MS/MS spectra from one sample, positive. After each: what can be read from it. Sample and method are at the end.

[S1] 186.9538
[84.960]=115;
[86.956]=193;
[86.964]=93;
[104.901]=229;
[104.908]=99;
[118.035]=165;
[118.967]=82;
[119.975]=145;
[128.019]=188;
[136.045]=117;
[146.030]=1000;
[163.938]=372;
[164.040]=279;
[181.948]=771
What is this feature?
Unknown. Retention 0.8 min.

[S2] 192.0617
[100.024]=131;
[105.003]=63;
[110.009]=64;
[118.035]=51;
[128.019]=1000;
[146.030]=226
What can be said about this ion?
Unknown. Retention 0.8 min.

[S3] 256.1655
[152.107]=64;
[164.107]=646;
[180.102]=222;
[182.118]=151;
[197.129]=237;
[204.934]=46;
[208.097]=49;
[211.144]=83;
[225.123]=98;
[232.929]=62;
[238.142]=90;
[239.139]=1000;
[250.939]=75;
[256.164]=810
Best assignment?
Not annotated. Retention 0.9 min.

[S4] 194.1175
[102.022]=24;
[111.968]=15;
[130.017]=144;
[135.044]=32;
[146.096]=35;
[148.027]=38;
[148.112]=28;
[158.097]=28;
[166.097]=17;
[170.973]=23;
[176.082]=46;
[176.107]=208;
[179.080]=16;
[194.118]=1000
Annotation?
Composition C11H16NO2+; not identified further. Retention 0.9 min.
Peaks: 135.044 C8H7O2+ (C3H9N lost) | 146.096 C10H12N+ (CH4O2 lost) | 148.112 C10H14N+ (CH2O2 lost) | 158.097 C11H12N+ (2 H2O lost) | 176.107 C11H14NO+ (H2O lost) | 194.118 C11H16NO2+ precursor

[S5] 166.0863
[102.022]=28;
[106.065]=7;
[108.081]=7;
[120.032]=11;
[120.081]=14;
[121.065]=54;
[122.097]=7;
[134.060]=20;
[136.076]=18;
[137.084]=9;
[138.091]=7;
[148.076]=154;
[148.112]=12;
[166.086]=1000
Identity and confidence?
Ion C9H12NO2+, likely [M+H]+ of C9H11NO2; structure open. Retention 1.1 min.
Peaks: 106.065 C7H8N+ (C2H4O2 lost) | 108.081 C7H10N+ (C2H2O2 lost) | 120.081 C8H10N+ (CH2O2 lost) | 121.065 C8H9O+ (CH3NO lost) | 122.097 C8H12N+ (CO2 lost) | 134.060 C8H8NO+ (CH4O lost) | 136.076 C8H10NO+ (CH2O lost) | 138.091 C8H12NO+ (CO lost) | 148.076 C9H10NO+ (H2O lost) | 166.086 C9H12NO2+ precursor

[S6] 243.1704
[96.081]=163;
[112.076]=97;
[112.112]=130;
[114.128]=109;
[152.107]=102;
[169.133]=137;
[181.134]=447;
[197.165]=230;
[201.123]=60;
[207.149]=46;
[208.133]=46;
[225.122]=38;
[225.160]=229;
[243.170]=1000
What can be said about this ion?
Composition C12H23N2O3+; not identified further. Retention 1.3 min.
Peaks: 96.081 C6H10N+ | 112.076 C6H10NO+ | 112.112 C7H14N+ | 114.128 C7H16N+ | 152.107 C9H14NO+ (C3H9NO2 lost) | 169.133 C9H17N2O+ (C3H6O2 lost) | 181.134 C10H17N2O+ (C2H6O2 lost) | 197.165 C11H21N2O+ (CH2O2 lost) | 201.123 C9H17N2O3+ (C3H6 lost) | 207.149 C12H19N2O+ (2 H2O lost) | 208.133 C12H18NO2+ (H2O + NH3 lost) | 225.160 C12H21N2O2+ (H2O lost) | 243.170 C12H23N2O3+ precursor

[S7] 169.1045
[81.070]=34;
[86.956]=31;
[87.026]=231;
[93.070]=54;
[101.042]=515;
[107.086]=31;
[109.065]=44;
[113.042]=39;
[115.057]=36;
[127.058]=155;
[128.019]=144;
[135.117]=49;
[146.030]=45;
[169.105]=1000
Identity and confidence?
Composition C10H17S+; not identified further. Retention 1.5 min.
Peaks: 81.070 C6H9+ (C4H8S lost) | 87.026 C4H7S+ (C6H10 lost) | 93.070 C7H9+ (C3H8S lost) | 101.042 C5H9S+ (C5H8 lost) | 107.086 C8H11+ (C2H6S lost) | 113.042 C6H9S+ (C4H8 lost) | 115.057 C6H11S+ (C4H6 lost) | 127.058 C7H11S+ (C3H6 lost) | 135.117 C10H15+ (H2S lost) | 169.105 C10H17S+ precursor

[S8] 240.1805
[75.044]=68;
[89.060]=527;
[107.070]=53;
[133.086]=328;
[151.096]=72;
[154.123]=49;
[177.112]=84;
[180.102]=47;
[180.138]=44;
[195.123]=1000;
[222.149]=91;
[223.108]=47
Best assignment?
Ion C10H26NO5+, likely [M+NH4]+ of C10H22O5; structure open. Retention 1.6 min.
Candidates for C10H22O5 [M+NH4]+, with the chance of each: 43% 3,6,9,12-Tetraoxatetradecan-1-ol, CCOCCOCCOCCOCCO | 57% not listed
Peaks: 75.044 C3H7O2+ | 89.060 C4H9O2+ | 107.070 C4H11O3+ | 151.096 C6H15O4+ (C4H11NO lost) | 154.123 C9H16NO+ (CH10O4 lost) | 177.112 C8H17O4+ (C2H9NO lost) | 195.123 C8H19O5+ (C2H7N lost)

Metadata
Source given for the study: environmental samples
MS platform: Q Exactive
Study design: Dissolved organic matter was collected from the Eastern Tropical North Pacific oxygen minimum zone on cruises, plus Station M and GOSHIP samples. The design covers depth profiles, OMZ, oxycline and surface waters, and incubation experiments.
Extract: solid phase extraction (PPL), methanol
Material: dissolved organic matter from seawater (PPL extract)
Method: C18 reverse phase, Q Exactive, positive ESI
Project: Lab ETNP 2017 and 2018
